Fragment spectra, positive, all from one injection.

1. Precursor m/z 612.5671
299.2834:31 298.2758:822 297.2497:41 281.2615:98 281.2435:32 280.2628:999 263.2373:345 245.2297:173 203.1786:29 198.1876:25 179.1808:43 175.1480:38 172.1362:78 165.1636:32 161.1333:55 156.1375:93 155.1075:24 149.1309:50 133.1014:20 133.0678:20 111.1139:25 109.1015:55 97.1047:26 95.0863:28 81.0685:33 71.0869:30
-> Composition C36H74N3O4+; not identified further. Another ion of the same compound would help confirm this. Confidence 0.94. tR 7.6 min.
Peak assignments: 109.1015 = C8H13+ | 156.1375 = C9H18NO+ | 161.1333 = C12H17+ | 179.1808 = C13H23+ | 263.2373 = C18H31O+ | 280.2628 = C18H34NO+ | 298.2758 = C18H36NO2+

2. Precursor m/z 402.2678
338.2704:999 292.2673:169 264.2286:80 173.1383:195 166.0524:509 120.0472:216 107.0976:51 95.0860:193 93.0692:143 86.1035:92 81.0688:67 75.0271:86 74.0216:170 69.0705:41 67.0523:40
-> Ion C21H40NO4S+, likely [M+H]+ of C21H39NO4S; structure open. Confidence 0.92. tR 7.7 min.
Peak assignments: 69.0705 = C5H9+ | 75.0271 = C3H7S+ | 81.0688 = C6H9+ | 93.0692 = C7H9+ | 95.0860 = C7H11+ | 120.0472 = C4H10NOS+ | 166.0524 = C5H12NO3S+ | 338.2704 = C20H36NO3+ loss of CH4OS

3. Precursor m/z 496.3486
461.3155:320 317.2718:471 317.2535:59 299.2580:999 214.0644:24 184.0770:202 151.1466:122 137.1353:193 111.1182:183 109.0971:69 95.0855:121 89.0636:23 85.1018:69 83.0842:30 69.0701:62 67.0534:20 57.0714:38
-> Composition C24H50NO9+; not identified further. Likely class: Glycerolipids. Confidence 0.98. tR 7.9 min.
Peak assignments: 69.0701 = C5H9+ | 85.1018 = C6H13+ | 95.0855 = C7H11+ | 184.0770 = C12H10NO+ | 299.2580 = C18H35O3+ loss of C6H15NO6 | 317.2718 = C21H35NO+•

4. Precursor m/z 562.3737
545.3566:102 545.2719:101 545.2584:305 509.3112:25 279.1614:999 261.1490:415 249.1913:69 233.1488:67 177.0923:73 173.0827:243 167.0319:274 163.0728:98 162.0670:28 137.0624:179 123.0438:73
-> Composition C32H52NO7+; not identified further. Another ion of the same compound would help confirm this. Confidence 0.97. tR 7.5 min.
Peak assignments: 123.0438 = C7H7O2+ | 173.0827 = C11H11NO+• | 177.0923 = C11H13O2+ | 261.1490 = C16H21O3+ | 279.1614 = C19H21NO+•

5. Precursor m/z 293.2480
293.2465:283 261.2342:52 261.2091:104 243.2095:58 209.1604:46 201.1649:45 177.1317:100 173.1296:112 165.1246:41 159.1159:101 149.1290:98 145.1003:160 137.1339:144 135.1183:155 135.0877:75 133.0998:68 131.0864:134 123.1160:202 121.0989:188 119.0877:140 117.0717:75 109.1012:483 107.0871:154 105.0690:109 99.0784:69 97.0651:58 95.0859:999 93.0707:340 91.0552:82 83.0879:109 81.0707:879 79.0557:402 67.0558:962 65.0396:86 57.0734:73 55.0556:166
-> Composition C19H33O2+; not identified further. Likely class: Fatty Acyls. Confidence 1.00. tR 7.8 min.
Peak assignments: 65.0396 = C5H5+ | 81.0707 = C6H9+ | 91.0552 = C7H7+ | 93.0707 = C7H9+ | 95.0859 = C7H11+ loss of C12H22O2 | 97.0651 = C6H9O+ loss of C13H24O | 105.0690 = C8H9+ loss of C11H24O2 | 109.1012 = C8H13+ loss of C11H20O2 | 123.1160 = C9H15+ loss of C10H18O2 | 131.0864 = C10H11+ loss of C9H22O2 | 145.1003 = C11H13+ loss of C8H20O2 | 159.1159 = C12H15+ loss of C7H18O2 | 243.2095 = C18H27+ loss of CH6O2 | 293.2465 = precursor

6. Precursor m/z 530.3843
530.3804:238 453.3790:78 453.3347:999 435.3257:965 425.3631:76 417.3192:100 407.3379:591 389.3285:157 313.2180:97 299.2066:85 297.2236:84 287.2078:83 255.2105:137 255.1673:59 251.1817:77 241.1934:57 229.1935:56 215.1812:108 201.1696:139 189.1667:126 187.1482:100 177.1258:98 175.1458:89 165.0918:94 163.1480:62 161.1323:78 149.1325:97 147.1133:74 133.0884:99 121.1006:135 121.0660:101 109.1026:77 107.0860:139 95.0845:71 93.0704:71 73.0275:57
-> Composition C32H52NO5+; not identified further. Confidence 0.96. tR 7.8 min.
Peak assignments: 73.0275 = C3H5O2+ | 93.0704 = C7H9+ | 95.0845 = C7H11+ | 107.0860 = C8H11+ | 121.0660 = C8H9O+ | 121.1006 = C9H13+ | 149.1325 = C11H17+ | 161.1323 = C12H17+ | 163.1480 = C12H19+ | 165.0918 = C10H13O2+ | 187.1482 = C14H19+ | 229.1935 = C17H25+ | 241.1934 = C18H25+ | 255.2105 = C19H27+ | 297.2236 = C21H29O+ | 313.2180 = C21H29O2+ | 407.3379 = C25H45NO3+• | 425.3631 = C26H49O4+ loss of C6H3NO | 435.3257 = C30H43O2+ loss of C2H9NO3 | 453.3347 = C30H45O3+ loss of C2H7NO2 | 530.3804 = precursor

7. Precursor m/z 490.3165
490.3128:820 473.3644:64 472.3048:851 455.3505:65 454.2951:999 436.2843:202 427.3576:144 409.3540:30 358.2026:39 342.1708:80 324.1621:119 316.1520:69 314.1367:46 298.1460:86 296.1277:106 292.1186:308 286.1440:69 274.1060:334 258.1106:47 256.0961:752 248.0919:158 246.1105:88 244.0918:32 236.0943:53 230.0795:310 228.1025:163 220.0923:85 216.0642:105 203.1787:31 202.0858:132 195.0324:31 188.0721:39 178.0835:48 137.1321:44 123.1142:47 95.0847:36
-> Level 3: C28H43NO6 | [M+H]+ | CCC(C)CC(C)C=C(C)C1OC(c2c(O)c(C3(O)CCC(=O)CC3O)cn(C)c2=O)CCC1C or isomer. Compound class: Prenol lipids. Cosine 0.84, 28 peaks. tR 7.4 min.
Peak assignments: 202.0858 = C12H12NO2+ | 216.0642 = C12H10NO3+ | 228.1025 = C14H14NO2+ | 230.0795 = C13H12NO3+ | 248.0919 = C13H14NO4+ | 256.0961 = C15H14NO3+ | 274.1060 = C15H16NO4+ | 286.1440 = C17H20NO3+ | 292.1186 = C15H18NO5+ loss of C13H26O | 296.1277 = C15H20O6+• | 316.1520 = C18H22NO4+ loss of C10H22O2 | 436.2843 = C28H38NO3+ loss of 3 H2O | 454.2951 = C28H40NO4+ loss of 2 H2O | 472.3048 = C28H42NO5+ loss of H2O | 490.3128 = precursor

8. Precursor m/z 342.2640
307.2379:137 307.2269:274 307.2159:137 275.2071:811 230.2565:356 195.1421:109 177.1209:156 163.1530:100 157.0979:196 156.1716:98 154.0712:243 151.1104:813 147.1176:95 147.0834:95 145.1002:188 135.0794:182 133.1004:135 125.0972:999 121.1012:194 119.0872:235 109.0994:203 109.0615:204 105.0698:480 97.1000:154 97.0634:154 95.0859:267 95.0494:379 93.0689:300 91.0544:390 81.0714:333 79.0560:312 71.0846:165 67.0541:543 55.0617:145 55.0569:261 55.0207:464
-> Composition C19H36NO4+; not identified further. Confidence 1.00. tR 7.4 min.
Peak assignments: 67.0541 = C5H7+ | 71.0846 = C5H11+ | 91.0544 = C7H7+ | 93.0689 = C7H9+ | 95.0494 = C6H7O+ | 95.0859 = C7H11+ | 97.1000 = C7H13+ | 105.0698 = C8H9+ | 121.1012 = C9H13+ | 125.0972 = C8H13O+ | 133.1004 = C10H13+ | 135.0794 = C9H11O+ | 145.1002 = C11H13+ loss of C8H23NO4 | 147.1176 = C11H15+ loss of C8H21NO4 | 307.2269 = C19H31O3+ loss of H2O + NH3

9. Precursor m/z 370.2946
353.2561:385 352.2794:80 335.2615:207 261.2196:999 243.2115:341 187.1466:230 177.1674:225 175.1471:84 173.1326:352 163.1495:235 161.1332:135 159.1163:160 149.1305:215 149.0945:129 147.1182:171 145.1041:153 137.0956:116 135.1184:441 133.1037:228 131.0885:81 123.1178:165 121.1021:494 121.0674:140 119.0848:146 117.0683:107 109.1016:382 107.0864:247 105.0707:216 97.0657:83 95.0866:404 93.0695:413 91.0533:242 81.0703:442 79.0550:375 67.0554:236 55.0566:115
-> Composition C21H40NO4+; not identified further. Confidence 1.00. tR 8.1 min.
Peak assignments: 67.0554 = C5H7+ | 79.0550 = C6H7+ | 81.0703 = C6H9+ | 91.0533 = C7H7+ | 93.0695 = C7H9+ | 95.0866 = C7H11+ | 97.0657 = C6H9O+ | 105.0707 = C8H9+ | 107.0864 = C8H11+ | 109.1016 = C8H13+ | 119.0848 = C9H11+ | 121.1021 = C9H13+ | 123.1178 = C9H15+ | 137.0956 = C9H13O+ | 159.1163 = C12H15+ | 161.1332 = C12H17+ | 173.1326 = C13H17+ loss of C8H23NO4 | 175.1471 = C13H19+ loss of C8H21NO4 | 243.2115 = C18H27+ loss of C3H13NO4 | 261.2196 = C18H29O+ loss of C3H11NO3

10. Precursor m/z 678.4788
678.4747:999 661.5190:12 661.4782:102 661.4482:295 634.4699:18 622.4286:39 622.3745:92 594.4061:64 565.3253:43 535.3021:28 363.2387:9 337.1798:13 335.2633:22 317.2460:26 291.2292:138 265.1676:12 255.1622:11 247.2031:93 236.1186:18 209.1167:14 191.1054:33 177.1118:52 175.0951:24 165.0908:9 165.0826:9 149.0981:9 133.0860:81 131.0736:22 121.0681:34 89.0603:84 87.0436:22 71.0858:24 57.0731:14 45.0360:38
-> Composition C35H68NO11+; not identified further. Confidence 1.00. tR 7.5 min.
Peak assignments: 71.0858 = C5H11+ | 87.0436 = C4H7O2+ | 89.0603 = C4H9O2+ | 133.0860 = C6H13O3+ | 175.0951 = C8H15O4+ | 177.1118 = C8H17O4+ | 191.1054 = C12H15O2+ | 209.1167 = C12H17O3+ | 317.2460 = C21H33O2+ | 337.1798 = C22H25O3+ | 661.4482 = C35H65O11+ loss of NH3 | 678.4747 = precursor

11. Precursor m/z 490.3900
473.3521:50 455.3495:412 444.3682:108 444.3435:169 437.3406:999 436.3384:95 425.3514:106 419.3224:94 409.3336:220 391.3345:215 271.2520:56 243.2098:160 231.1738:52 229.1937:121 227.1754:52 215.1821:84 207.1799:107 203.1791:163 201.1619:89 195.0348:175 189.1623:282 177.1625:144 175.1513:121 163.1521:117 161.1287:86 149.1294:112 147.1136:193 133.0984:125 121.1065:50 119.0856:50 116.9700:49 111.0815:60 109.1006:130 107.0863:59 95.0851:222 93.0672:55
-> Composition C30H52NO4+; not identified further. Confidence 0.95. tR 7.3 min.
Peak assignments: 95.0851 = C7H11+ | 107.0863 = C8H11+ | 109.1006 = C8H13+ | 111.0815 = C7H11O+ | 119.0856 = C9H11+ | 177.1625 = C13H21+ | 203.1791 = C15H23+ | 229.1937 = C17H25+ | 231.1738 = C16H23O+ | 243.2098 = C18H27+ | 391.3345 = C29H43+ loss of CH9NO4 | 437.3406 = C30H45O2+ loss of 2 H2O + NH3 | 455.3495 = C30H47O3+ loss of H2O + NH3

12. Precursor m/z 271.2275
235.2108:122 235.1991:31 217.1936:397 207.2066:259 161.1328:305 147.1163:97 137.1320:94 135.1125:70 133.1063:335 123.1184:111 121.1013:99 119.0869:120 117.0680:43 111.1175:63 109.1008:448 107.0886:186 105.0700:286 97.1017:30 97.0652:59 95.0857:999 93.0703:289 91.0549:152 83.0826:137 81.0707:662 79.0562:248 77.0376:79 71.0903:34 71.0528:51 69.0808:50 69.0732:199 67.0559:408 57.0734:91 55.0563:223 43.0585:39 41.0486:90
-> Composition C16H31O3+; not identified further. Confidence 0.92. tR 7.7 min.
Peak assignments: 77.0376 = C6H5+ loss of C10H26O3 | 81.0707 = C6H9+ loss of C10H22O3 | 91.0549 = C7H7+ loss of C9H24O3 | 93.0703 = C7H9+ loss of C9H22O3 | 95.0857 = C7H11+ loss of C9H20O3 | 97.0652 = C6H9O+ loss of C10H22O2 | 105.0700 = C8H9+ loss of C8H22O3 | 109.1008 = C8H13+ loss of C8H18O3 | 111.1175 = C8H15+ loss of C8H16O3 | 121.1013 = C9H13+ loss of C7H18O3 | 137.1320 = C10H17+ loss of C6H14O3 | 147.1163 = C11H15+ loss of C5H16O3 | 217.1936 = C16H25+ loss of 3 H2O

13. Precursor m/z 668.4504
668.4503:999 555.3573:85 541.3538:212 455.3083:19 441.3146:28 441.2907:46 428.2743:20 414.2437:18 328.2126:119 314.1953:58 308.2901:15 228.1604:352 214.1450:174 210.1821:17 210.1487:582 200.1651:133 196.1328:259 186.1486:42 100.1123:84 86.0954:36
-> Composition C35H62N3O9+; not identified further. Likely class: Peptidomimetics. Confidence 1.00. tR 7.8 min.
Peak assignments: 86.0954 = C5H12N+ | 100.1123 = C6H14N+ | 186.1486 = C10H20NO2+ | 196.1328 = C11H18NO2+ | 200.1651 = C11H22NO2+ | 210.1487 = C12H20NO2+ | 214.1450 = C11H20NO3+ | 228.1604 = C12H22NO3+ | 314.1953 = C16H28NO5+ | 328.2126 = C17H30NO5+ | 441.3146 = C20H45N2O8+ | 541.3538 = C33H49O6+ loss of C2H13N3O3 | 555.3573 = C33H49NO6+• | 668.4503 = precursor

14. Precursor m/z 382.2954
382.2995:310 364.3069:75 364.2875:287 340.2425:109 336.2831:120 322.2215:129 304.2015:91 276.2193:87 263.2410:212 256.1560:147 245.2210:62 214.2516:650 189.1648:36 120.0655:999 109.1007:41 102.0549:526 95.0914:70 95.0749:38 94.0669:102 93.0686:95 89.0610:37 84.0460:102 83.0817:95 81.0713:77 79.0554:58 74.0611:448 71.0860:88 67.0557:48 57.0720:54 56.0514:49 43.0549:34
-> Composition C22H40NO4+; not identified further. Confidence 0.99. tR 8.2 min.
Peak assignments: 71.0860 = C5H11+ | 74.0611 = C3H8NO+ | 79.0554 = C6H7+ | 93.0686 = C7H9+ | 102.0549 = C4H8NO2+ | 109.1007 = C8H13+ | 120.0655 = C4H10NO3+ | 214.2516 = C14H32N+ loss of C8H8O4 | 256.1560 = C13H22NO4+ loss of C9H18 | 382.2995 = precursor

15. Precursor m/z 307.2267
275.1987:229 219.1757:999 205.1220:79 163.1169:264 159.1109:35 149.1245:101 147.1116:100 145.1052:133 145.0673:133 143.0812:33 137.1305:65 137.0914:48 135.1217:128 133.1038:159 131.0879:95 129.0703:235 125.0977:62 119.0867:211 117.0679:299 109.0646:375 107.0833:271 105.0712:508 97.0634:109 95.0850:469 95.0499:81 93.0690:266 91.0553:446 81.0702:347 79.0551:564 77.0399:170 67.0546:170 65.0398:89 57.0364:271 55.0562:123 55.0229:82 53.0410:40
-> Composition C19H31O3+; not identified further. Confidence 1.00. tR 7.4 min.
Peak assignments: 65.0398 = C5H5+ | 67.0546 = C5H7+ | 79.0551 = C6H7+ | 81.0702 = C6H9+ | 91.0553 = C7H7+ | 93.0690 = C7H9+ | 95.0499 = C6H7O+ | 95.0850 = C7H11+ | 109.0646 = C7H9O+ loss of C12H22O2 | 119.0867 = C9H11+ loss of C10H20O3 | 129.0703 = C10H9+ loss of C9H22O3 | 205.1220 = C13H17O2+ loss of C6H14O | 219.1757 = C15H23O+ loss of C4H8O2 | 275.1987 = C18H27O2+ loss of CH4O

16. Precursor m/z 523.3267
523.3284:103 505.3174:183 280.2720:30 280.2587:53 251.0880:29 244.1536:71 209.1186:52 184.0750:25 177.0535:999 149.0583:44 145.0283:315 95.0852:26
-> Composition C29H47O8+; not identified further. Likely class: Cinnamic acids and derivatives. Confidence 0.97. tR 7.6 min.
Peak assignments: 145.0283 = C9H5O2+ | 177.0535 = C10H9O3+ | 209.1186 = C12H17O3+ | 505.3174 = C29H45O7+ loss of H2O | 523.3284 = precursor
Structure candidates for C29H46O8 [M+H]+, most likely first: COc1cc(C=CC(=O)OCCCCCCCCCCCCCCCC(=O)OC(CO)CO)ccc1O 15% | COc1cc(C=CC(=O)OCCCCCCCCCCCCCCCC(=O)OCC(O)CO)ccc1O (in silico) 6% | none of these 79%

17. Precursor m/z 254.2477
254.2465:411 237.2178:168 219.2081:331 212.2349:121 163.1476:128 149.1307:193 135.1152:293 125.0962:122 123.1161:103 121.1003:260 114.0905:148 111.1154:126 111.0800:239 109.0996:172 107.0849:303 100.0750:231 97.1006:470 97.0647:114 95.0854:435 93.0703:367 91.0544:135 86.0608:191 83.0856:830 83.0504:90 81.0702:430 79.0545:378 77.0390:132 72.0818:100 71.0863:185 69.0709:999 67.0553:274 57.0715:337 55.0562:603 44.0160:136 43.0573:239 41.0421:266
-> Composition C16H32NO+; not identified further. Confidence 1.00. tR 8.2 min.
Peak assignments: 67.0553 = C5H7+ loss of C11H25NO | 69.0709 = C5H9+ loss of C11H23NO | 71.0863 = C5H11+ loss of C11H21NO | 72.0818 = C4H10N+ loss of C12H22O | 77.0390 = C6H5+ loss of C10H27NO | 79.0545 = C6H7+ loss of C10H25NO | 81.0702 = C6H9+ loss of C10H23NO | 83.0856 = C6H11+ loss of C10H21NO | 86.0608 = C4H8NO+ loss of C12H24 | 91.0544 = C7H7+ loss of C9H25NO | 93.0703 = C7H9+ loss of C9H23NO | 95.0854 = C7H11+ loss of C9H21NO | 97.0647 = C6H9O+ loss of C10H23N | 97.1006 = C7H13+ loss of C9H19NO | 100.0750 = C5H10NO+ loss of C11H22 | 107.0849 = C8H11+ loss of C8H21NO | 111.0800 = C7H11O+ loss of C9H21N | 114.0905 = C6H12NO+ loss of C10H20 | 121.1003 = C9H13+ loss of C7H19NO | 123.1161 = C9H15+ loss of C7H17NO | 125.0962 = C8H13O+ loss of C8H19N | 254.2465 = precursor

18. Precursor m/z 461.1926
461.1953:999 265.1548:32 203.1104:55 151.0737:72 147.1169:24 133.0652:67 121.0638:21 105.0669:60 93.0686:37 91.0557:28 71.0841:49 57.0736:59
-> Ion C26H30NaO6+, likely [M+Na]+ of C26H30O6; structure open. Another ion of the same compound would help confirm this. Confidence 0.91. tR 7.4 min.
Peak assignments: 121.0638 = C8H9O+ | 133.0652 = C9H9O+ | 147.1169 = C11H15+ | 151.0737 = C7H12NaO2+ | 265.1548 = C17H22NaO+ loss of C9H8O5 | 461.1953 = precursor

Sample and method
Source given for the study: unidentified soil organisms
Instrument: TripleTOF 5600
Run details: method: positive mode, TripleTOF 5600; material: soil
Study: Nitrogen deposition soil samples
Repository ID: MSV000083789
